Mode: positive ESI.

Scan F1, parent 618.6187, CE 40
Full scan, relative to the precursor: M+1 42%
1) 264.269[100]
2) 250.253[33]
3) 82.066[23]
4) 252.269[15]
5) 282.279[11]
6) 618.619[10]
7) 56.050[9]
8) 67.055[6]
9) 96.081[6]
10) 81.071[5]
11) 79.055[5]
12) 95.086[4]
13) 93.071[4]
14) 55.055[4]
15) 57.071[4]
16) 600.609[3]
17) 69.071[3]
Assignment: [M+H-H2O]+ of Cer 41:1;O2, C41H81NO3 (rule-based lipid annotation). Elutes at 8.2 min.
Annotated peaks: 618.619 C41H80NO2+ (precursor); 96.081 C6H10N+; 95.086 C7H11+; 93.071 C7H9+; 82.066 C5H8N+; 81.071 C6H9+; 79.055 C6H7+; 67.055 C5H7+; 56.050 C3H6N+

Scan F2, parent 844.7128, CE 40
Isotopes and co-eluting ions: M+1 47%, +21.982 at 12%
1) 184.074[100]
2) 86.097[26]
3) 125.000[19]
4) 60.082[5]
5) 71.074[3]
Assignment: Lipid: PC O-41:1 (C49H98NO7P, [M+H]+). Elutes at 8.3 min.
Annotated peaks: 184.074 C5H15NO4P+; 125.000 C2H6O4P+; 86.097 C5H12N+; 60.082 C3H10N+

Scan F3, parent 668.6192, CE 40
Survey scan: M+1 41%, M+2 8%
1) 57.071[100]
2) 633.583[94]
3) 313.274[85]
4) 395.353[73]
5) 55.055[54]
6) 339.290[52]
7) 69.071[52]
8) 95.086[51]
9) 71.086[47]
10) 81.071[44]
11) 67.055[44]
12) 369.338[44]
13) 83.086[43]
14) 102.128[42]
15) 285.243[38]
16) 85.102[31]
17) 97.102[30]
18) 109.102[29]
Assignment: Ion formula C41H82NO5+; adduct and structure open. Class: Glycerolipids. Elutes at 8.3 min.
Annotated peaks: 369.338 C23H45O3+; 339.290 C21H39O3+; 109.102 C8H13+; 97.102 C7H13+; 95.086 C7H11+; 85.102 C6H13+; 83.086 C6H11+; 81.071 C6H9+; 71.086 C5H11+; 69.071 C5H9+; 67.055 C5H7+; 57.071 C4H9+; 55.055 C4H7+

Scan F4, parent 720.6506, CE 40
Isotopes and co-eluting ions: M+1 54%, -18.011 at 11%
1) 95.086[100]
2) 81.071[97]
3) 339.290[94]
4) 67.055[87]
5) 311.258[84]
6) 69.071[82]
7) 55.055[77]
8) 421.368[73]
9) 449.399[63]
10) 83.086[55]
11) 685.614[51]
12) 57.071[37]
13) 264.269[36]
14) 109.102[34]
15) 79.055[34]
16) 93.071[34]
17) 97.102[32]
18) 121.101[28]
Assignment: Lipid: DG 42:3 (C45H82O5, [M+NH4]+). Elutes at 8.4 min.
Annotated peaks: 264.269 C18H34N+; 121.101 C9H13+; 109.102 C8H13+; 97.102 C7H13+; 95.086 C7H11+; 93.071 C7H9+; 83.086 C6H11+; 81.071 C6H9+; 79.055 C6H7+; 69.071 C5H9+; 67.055 C5H7+; 57.071 C4H9+; 55.055 C4H7+

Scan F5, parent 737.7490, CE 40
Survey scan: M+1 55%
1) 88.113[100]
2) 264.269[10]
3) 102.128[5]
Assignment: Ion C47H97N2O3+; neutral C47H96N2O3, RDBE 1; structure open. Elutes at 8.5 min.
Annotated peaks: 102.128 C6H16N+; 88.113 C5H14N+

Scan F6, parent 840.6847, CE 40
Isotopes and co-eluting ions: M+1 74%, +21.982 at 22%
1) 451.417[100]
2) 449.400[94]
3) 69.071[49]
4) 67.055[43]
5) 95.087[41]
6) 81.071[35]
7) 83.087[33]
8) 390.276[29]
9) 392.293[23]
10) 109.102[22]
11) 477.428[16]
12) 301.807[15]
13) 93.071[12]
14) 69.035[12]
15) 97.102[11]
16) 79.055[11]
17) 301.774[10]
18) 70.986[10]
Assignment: Ion formula C49H95NO7P+; adduct and structure open. Class: Glycerophospholipids. Elutes at 8.6 min.
Annotated peaks: 451.417 C29H55O3+; 109.102 C8H13+; 97.102 C7H13+; 95.087 C7H11+; 93.071 C7H9+; 83.087 C6H11+; 81.071 C6H9+; 79.055 C6H7+; 69.071 C5H9+; 69.035 C4H5O+; 67.055 C5H7+

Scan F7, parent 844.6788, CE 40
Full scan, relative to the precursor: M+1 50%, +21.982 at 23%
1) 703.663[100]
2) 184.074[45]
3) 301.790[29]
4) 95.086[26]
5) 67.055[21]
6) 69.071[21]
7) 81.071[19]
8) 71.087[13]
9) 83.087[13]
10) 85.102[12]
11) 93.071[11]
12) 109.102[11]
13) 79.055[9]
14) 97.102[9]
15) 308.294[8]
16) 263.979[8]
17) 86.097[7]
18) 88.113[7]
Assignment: Ion formula C48H95NO8P+; adduct and structure open. Class: Glycerophospholipids. Elutes at 8.7 min.
Annotated peaks: 703.663 C46H87O4+; 184.074 C5H15NO4P+; 109.102 C8H13+; 97.102 C7H13+; 95.086 C7H11+; 93.071 C7H9+; 88.113 C5H14N+; 86.097 C5H12N+; 85.102 C6H13+; 83.087 C6H11+; 81.071 C6H9+; 79.055 C6H7+; 71.087 C5H11+; 69.071 C5H9+; 67.055 C5H7+

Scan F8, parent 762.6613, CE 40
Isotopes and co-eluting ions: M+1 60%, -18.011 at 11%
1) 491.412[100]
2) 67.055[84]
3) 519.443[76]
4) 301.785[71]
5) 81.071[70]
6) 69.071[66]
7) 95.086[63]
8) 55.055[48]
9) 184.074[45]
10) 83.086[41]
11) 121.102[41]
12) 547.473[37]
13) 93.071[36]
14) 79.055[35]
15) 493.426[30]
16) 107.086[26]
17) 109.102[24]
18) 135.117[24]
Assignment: The ion is best explained as C47H88NO6+. Elutes at 8.8 min.
Annotated peaks: 519.443 C33H59O4+; 491.412 C31H55O4+; 184.074 C9H12O4+•; 135.117 C10H15+; 121.102 C9H13+; 109.102 C8H13+; 107.086 C8H11+; 95.086 C7H11+; 93.071 C7H9+; 83.086 C6H11+; 81.071 C6H9+; 79.055 C6H7+; 69.071 C5H9+; 67.055 C5H7+; 55.055 C4H7+

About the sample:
Source: Homo sapiens; Rickettsia parkeri
Acquired on: Thermo Q Exactive HF hybrid Orbitrap
Time: 4 days
Material: A549 cells
Strain: A549
Treatment: Rickettsia parkeri infection
Project: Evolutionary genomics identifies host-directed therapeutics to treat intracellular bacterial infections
